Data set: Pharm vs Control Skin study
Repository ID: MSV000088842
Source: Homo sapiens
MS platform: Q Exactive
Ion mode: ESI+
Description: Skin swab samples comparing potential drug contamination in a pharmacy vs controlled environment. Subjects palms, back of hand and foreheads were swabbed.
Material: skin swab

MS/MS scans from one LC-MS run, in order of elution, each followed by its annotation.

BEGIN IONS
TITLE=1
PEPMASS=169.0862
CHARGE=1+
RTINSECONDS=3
141.055 999 C7H9O3+
109.065 889 C7H9O+
123.081 579
81.070 506 C6H9+
111.044 439 C6H7O2+
109.029 416 C6H5O2+
95.086 352 C7H11+
79.055 206 C6H7+
126.031 187 C6H6O3+•
125.060 175 C7H9O2+
151.075 145 C9H11O2+
169.087 108 C9H13O3+ precursor
105.070 92 C8H9+
93.034 88 C6H5O+
151.039 72
65.039 66 C5H5+
141.092 62 C8H13O2+
99.080 60 C6H11O+
67.055 58 C5H7+
51.072 47
END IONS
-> Composition C9H13O3+; not identified further.

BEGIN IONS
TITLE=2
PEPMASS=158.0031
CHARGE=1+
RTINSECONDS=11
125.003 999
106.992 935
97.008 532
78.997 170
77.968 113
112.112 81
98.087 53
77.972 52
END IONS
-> No confident match or formula.

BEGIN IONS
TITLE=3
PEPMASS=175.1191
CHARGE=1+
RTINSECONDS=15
70.066 999 C4H8N+
175.119 757 C6H15N4O2+ precursor
60.056 721
116.071 674 C5H10NO2+
130.098 240 C5H12N3O+
72.081 239 C4H10N+
158.093 196 C6H12N3O2+
84.045 147
84.960 122
56.965 115
100.991 97
112.087 90 C5H10N3+
98.975 89
130.050 77
165.007 74
102.055 58
157.109 49 C6H13N4O+
116.986 47
146.997 43
END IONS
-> Formula C6H14N4O2, ion [M+H]+. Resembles Arginine (N=C(N)NCCCC(N)C(=O)O) but not peak for peak; possibly an isomer. Compound class: Carboxylic acids and derivatives.

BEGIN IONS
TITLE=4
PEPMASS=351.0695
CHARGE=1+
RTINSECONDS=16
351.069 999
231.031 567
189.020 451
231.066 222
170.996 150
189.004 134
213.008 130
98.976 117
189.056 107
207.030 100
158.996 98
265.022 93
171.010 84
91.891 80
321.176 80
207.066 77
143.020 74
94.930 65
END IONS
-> No annotation.

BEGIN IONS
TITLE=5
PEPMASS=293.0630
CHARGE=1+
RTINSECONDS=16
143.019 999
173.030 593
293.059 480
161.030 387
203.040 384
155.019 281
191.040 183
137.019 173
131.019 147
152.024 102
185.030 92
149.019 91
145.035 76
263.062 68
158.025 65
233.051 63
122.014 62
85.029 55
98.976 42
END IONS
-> Unassigned.

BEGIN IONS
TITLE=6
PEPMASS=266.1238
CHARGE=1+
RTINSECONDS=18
248.113 999 C10H18NO6+
230.103 249 C10H16NO5+
98.060 167 C5H8NO+
266.124 153 C10H20NO7+ precursor
116.071 138 C5H10NO2+
182.081 128 C9H12NO3+
87.044 96
86.060 95 C4H8NO+
104.071 55 C4H10NO2+
97.029 53 C5H5O2+
194.082 47 C10H12NO3+
212.092 40 C10H14NO4+
END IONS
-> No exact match. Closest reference: a known compound, O=CC(NCC(O)CO)C(O)C(O)C(O)CO ([M+H]+ 254.1234), shifted by +12.0000 (+C). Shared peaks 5, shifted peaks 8. So [M+H]+ of C10H19NO7. Treat the relationship as a lead only.

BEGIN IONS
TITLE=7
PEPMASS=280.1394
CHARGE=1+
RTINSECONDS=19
262.129 999 C11H20NO6+
216.123 507 C10H18NO4+
244.118 499 C11H18NO5+
118.086 215 C5H12NO2+
72.081 211 C4H10N+
130.086 189 C6H12NO2+
198.113 135 C10H16NO3+
234.134 128 C10H20NO5+
196.097 110 C10H14NO3+
173.973 98
185.972 76
84.081 76 C5H10N+
97.029 59 C5H5O2+
159.956 59
143.058 59
150.092 57 C9H12NO+
102.091 53 C5H12NO+
280.139 52 C11H22NO7+ precursor
85.029 48 C4H5O2+
127.040 45
END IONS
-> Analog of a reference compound (CC(C)(C)C(N)C(=O)OCC(=O)C(O)C(O)C(O)CO); mass difference -14.0157, -CH2. (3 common, 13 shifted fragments) Formula C11H21NO7, [M+H]+. The link is tentative.

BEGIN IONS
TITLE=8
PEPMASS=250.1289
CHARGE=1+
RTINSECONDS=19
186.113 999 C9H16NO3+
232.118 758 C10H18NO5+
72.081 269 C4H10N+
204.123 268 C9H18NO4+
214.108 237 C10H16NO4+
131.058 130
168.102 116 C9H14NO2+
84.081 99 C5H10N+
118.086 88 C5H12NO2+
114.092 69 C6H12NO+
88.040 62 C3H6NO2+
150.092 60 C9H12NO+
85.029 51 C4H5O2+
87.032 45
130.086 43 C6H12NO2+
196.097 40 C10H14NO3+
END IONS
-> C10H20NO6+; most likely C10H19NO6 as [M+H]+. No structure assigned. Likely class: Carboxylic acids and derivatives.
Possible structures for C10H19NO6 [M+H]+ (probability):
- 0.14 CC(C)C(NCC1(O)OCC(O)C1O)C(=O)O (in silico)
- 0.13 CC(C)C(NCC(=O)C(O)C(O)CO)C(=O)O
- 0.04 O=C(O)CCCCNCC1(O)OCC(O)C1O
- 0.69 something else

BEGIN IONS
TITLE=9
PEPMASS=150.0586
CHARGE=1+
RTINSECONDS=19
56.050 999 C3H6N+
104.053 963 C4H10NS+
133.032 766 C5H9O2S+
61.011 350 C2H5S+
102.055 267 C4H8NO2+
87.026 107 C4H7S+
150.058 105 C5H12NO2S+ precursor
74.060 71 C3H8NO+
105.963 56
74.024 41 C2H4NO2+
END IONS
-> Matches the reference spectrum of Methionine. Formula C5H11NO2S, ion [M+H]+, structure CSCCC(N)C(=O)O. Class: Carboxylic acids and derivatives.

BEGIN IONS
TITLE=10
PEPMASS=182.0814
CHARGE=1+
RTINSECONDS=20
136.076 999 C8H10NO+
123.044 390 C7H7O2+
165.055 369 C9H9O3+
119.049 241 C8H7O+
147.044 191 C9H7O2+
182.081 96 C9H12NO3+ precursor
96.045 91
87.044 81
91.054 78 C7H7+
END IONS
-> Level 2: Tyrosine | C9H11NO3 | [M+H]+ | NC(Cc1ccc(O)cc1)C(=O)O. Class: Organic acids and derivatives / Carboxylic acids and derivatives.

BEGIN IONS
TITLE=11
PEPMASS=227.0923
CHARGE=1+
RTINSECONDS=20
167.071 999 C9H11O3+
195.077 350
177.054 311 C10H9O3+
149.060 157 C9H9O2+
121.065 89 C8H9O+
137.060 68 C8H9O2+
209.078 64
131.050 48 C9H7O+
159.044 46 C10H7O2+
END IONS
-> C11H15O5+; most likely C11H14O5 as [M+H]+. No structure assigned.

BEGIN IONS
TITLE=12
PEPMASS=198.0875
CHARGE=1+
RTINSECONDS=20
152.082 999 C7H10N3O+
198.088 669 C8H12N3O3+ precursor
70.066 108 C4H8N+
85.029 59 C4H5O2+
END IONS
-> C8H12N3O3+; most likely C8H11N3O3 as [M+H]+. No structure assigned. Likely class: Carboxylic acids and derivatives.
Possible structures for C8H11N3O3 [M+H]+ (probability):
- 0.46 N-Acetylhistidine, CC(=O)NC(Cc1cnc[nH]1)C(=O)O
- 0.54 something else

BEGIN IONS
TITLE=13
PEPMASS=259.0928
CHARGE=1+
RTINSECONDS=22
84.045 999 C4H6NO+
130.050 879 C5H8NO3+
148.061 244 C5H10NO4+
241.082 113 C10H13N2O5+
70.066 104 C4H8N+
102.055 99 C4H8NO2+
195.077 89 C9H11N2O3+
233.948 66
94.095 57
216.890 57
83.050 56 C5H7O+
234.918 51
END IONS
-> Composition C10H15N2O6+; not identified further. Likely class: Carboxylic acids and derivatives.

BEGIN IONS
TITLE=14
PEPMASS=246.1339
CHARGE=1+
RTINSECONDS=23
200.128 999 C10H18NO3+
86.097 390 C5H12N+
228.123 331 C11H18NO4+
246.134 322 C11H20NO5+ precursor
131.058 259
70.066 194 C4H8N+
182.117 165 C10H16NO2+
115.087 138
87.032 132
218.140 125 C10H20NO4+
98.096 66 C6H12N+
142.087 56 C7H12NO2+
114.055 54 C5H8NO2+
229.156 52
88.040 49 C3H6NO2+
188.091 45 C8H14NO4+
132.029 42 C4H6NO4+
78.001 42
132.102 41 C6H14NO2+
END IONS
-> C11H20NO5+; most likely C11H19NO5 as [M+H]+. No structure assigned. Likely class: Carboxylic acids and derivatives.
Possible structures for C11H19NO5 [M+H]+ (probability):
- 0.16 CC(C)CC(C(=O)O)N1CC(O)CC1C(=O)O
- 0.12 CC(=O)CC(NC(CC(C)C)C(=O)O)C(=O)O (in silico)
- 0.72 something else

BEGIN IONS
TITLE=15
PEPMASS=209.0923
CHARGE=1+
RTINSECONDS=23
209.093 999 C10H13N2O3+ precursor
191.082 404 C10H11N2O2+
177.055 352
71.050 242 C4H7O+
139.050 234 C6H7N2O2+
149.060 120 C9H9O2+
121.040 87 C6H5N2O+
131.050 83 C9H7O+
159.044 77
121.065 67 C8H9O+
103.055 37 C8H7+
93.070 29 C7H9+
99.044 27 C5H7O2+
145.029 27 C9H5O2+
55.018 26 C3H3O+
85.029 25 C4H5O2+
107.049 23 C7H7O+
69.034 22 C4H5O+
107.086 18 C8H11+
109.065 18 C7H9O+
148.053 17
135.044 17 C8H7O2+
END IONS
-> C10H13N2O3+; most likely C10H12N2O3 as [M+H]+. No structure assigned.
Possible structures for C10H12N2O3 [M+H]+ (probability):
- 0.45 2-(butanoylamino)pyridine-3-carboxylic acid, CCCC(=O)Nc1ncccc1C(=O)O
- 0.17 2-(2-methylpropanoylamino)pyridine-3-carboxylic acid, CC(C)C(=O)Nc1ncccc1C(=O)O
- 0.38 something else

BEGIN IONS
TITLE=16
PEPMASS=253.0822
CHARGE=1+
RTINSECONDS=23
253.082 999 C11H13N2O5+ precursor
235.072 296 C11H11N2O4+
139.050 286 C6H7N2O2+
120.081 137 C8H10N+
121.040 76 C6H5N2O+
136.076 55 C8H10NO+
217.061 54 C11H9N2O3+
55.018 37 C3H3O+
71.049 27 C4H7O+
235.108 24
136.062 22
137.066 19
209.092 18 C10H13N2O3+
191.082 17 C10H11N2O2+
235.097 14
173.071 14 C10H9N2O+
85.028 14 C4H5O2+
END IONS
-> C11H13N2O5+; most likely C11H12N2O5 as [M+H]+. No structure assigned. Likely class: Pyridines and derivatives.
Possible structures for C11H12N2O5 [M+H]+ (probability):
- 0.15 O=C(O)CCCC(=O)Nc1ncccc1C(=O)O (in silico)
- 0.85 something else

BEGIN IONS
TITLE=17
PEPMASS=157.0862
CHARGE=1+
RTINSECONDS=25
97.065 999 C6H9O+
97.029 712 C5H5O2+
111.081 665 C7H11O+
139.076 526 C8H11O2+
125.024 428
69.070 313 C5H9+
99.044 282 C5H7O2+
115.076 242 C6H11O2+
71.050 202 C4H7O+
111.044 193 C6H7O2+
93.070 164 C7H9+
55.055 141 C4H7+
69.034 140 C4H5O+
55.018 139 C3H3O+
83.049 128 C5H7O+
83.086 103 C6H11+
115.087 103
157.085 90 C8H13O3+ precursor
111.075 89
139.040 82
95.049 78 C6H7O+
79.054 74 C6H7+
END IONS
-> Composition C8H13O3+; not identified further.

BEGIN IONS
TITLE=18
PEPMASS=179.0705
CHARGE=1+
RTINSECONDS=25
147.044 999 C9H7O2+
119.049 494 C8H7O+
179.070 178 C10H11O3+ precursor
97.029 158 C5H5O2+
91.055 108 C7H7+
87.044 81 C4H7O2+
137.060 76 C8H9O2+
161.060 74 C10H9O2+
69.034 66 C4H5O+
151.076 53 C9H11O2+
55.018 41 C3H3O+
105.070 41 C8H9+
END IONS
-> Composition C10H11O3+; not identified further.
Possible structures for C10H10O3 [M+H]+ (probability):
- 0.30 Methyl 4-hydroxycinnamate, COC(=O)C=Cc1ccc(O)cc1
- 0.12 Coniferyl aldehyde, COc1cc(C=CC=O)ccc1O
- 0.58 something else

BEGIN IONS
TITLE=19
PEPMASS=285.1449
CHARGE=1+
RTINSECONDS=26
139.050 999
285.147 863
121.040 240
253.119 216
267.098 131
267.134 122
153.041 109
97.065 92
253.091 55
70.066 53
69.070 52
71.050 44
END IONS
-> No annotation.

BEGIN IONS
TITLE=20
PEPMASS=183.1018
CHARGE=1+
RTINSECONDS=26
95.049 999 C6H7O+
123.044 839 C7H7O2+
123.081 566
165.091 400 C10H13O2+
125.060 355 C7H9O2+
95.086 350 C7H11+
111.081 295 C7H11O+
137.096 290 C9H13O+
155.071 270 C8H11O3+
147.081 239 C10H11O+
137.060 233 C8H9O2+
113.964 233
97.065 221 C6H9O+
183.099 220
93.070 208 C7H9+
140.047 199 C7H8O3+•
99.044 195 C5H7O2+
109.065 194 C7H9O+
81.070 164 C6H9+
71.049 150 C4H7O+
119.086 134 C9H11+
67.055 132 C5H7+
END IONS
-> Composition C10H15O3+; not identified further.

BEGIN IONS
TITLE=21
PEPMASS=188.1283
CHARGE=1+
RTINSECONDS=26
142.123 999 C8H16NO+
86.097 203 C5H12N+
99.044 168 C5H7O2+
86.060 160 C4H8NO+
73.053 159
132.066 154 C5H10NO3+
188.128 132 C9H18NO3+ precursor
70.065 101 C4H8N+
59.050 100 C3H7O+
160.134 79 C8H18NO2+
124.076 68 C7H10NO+
142.086 61 C7H12NO2+
128.071 42 C6H10NO2+
128.107 42 C7H14NO+
END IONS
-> Composition C9H18NO3+; not identified further. Likely class: Carboxylic acids and derivatives.
Possible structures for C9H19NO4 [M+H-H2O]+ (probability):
- 0.15 CC(C)CC(NC(C)C(O)O)C(=O)O
- 0.03 CCC(C)C(NC(C)C(O)O)C(=O)O
- 0.82 something else

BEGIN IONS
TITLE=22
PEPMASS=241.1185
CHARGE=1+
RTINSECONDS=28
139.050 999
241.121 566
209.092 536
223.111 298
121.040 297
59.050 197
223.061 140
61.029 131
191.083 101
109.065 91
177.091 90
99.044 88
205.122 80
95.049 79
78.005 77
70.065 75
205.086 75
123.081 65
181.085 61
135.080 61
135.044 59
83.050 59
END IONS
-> No annotation.

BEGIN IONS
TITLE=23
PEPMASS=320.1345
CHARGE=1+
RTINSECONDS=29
141.055 999 C7H9O3+
109.029 559 C6H5O2+
85.029 312 C4H5O2+
97.029 78 C5H5O2+
127.039 71 C6H7O3+
91.894 60
156.891 52
82.035 47
86.097 45
END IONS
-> Composition C13H22NO8+; not identified further. Likely class: Organooxygen compounds.

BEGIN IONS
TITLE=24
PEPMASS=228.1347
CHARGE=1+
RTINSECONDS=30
115.087 999 C5H11N2O+
70.065 878 C4H8N+
86.097 488 C5H12N+
182.093 340 C8H12N3O2+
210.125 234
228.135 209 C10H18N3O3+ precursor
154.098 159 C7H12N3O+
170.118 117 C9H16NO2+
183.149 107
182.130 78 C9H16N3O+
113.071 67 C5H9N2O+
81.034 55 C5H5O+
182.052 52
210.145 50
76.930 44
75.971 44
82.061 43
54.931 42
END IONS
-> C10H18N3O3+; most likely C10H17N3O3 as [M+H]+. No structure assigned.

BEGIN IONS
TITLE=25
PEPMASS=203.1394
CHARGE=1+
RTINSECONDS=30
132.102 999 C6H14NO2+
86.097 894 C5H12N+
125.060 385 C7H9O2+
121.065 333 C8H9O+
139.075 300 C8H11O2+
157.133 209 C8H17N2O+
149.060 186
167.070 181
97.065 173 C6H9O+
99.044 169 C5H7O2+
185.081 152
143.071 151 C7H11O3+
141.055 149
109.065 126 C7H9O+
83.049 111 C5H7O+
85.029 106 C4H5O2+
107.049 103 C7H7O+
111.081 98 C7H11O+
93.070 86 C7H9+
101.023 79 C4H5O3+
69.070 74 C5H9+
155.107 71
END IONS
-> C9H19N2O3+; most likely C9H18N2O3 as [M+H]+. No structure assigned. Likely class: Carboxylic acids and derivatives.
Possible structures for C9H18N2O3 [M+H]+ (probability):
- 0.30 Ala-Leu, CC(C)CC(NC(=O)C(C)N)C(=O)O
- 0.16 Ala-Ile, CCC(C)C(NC(=O)C(C)N)C(=O)O
- 0.54 something else
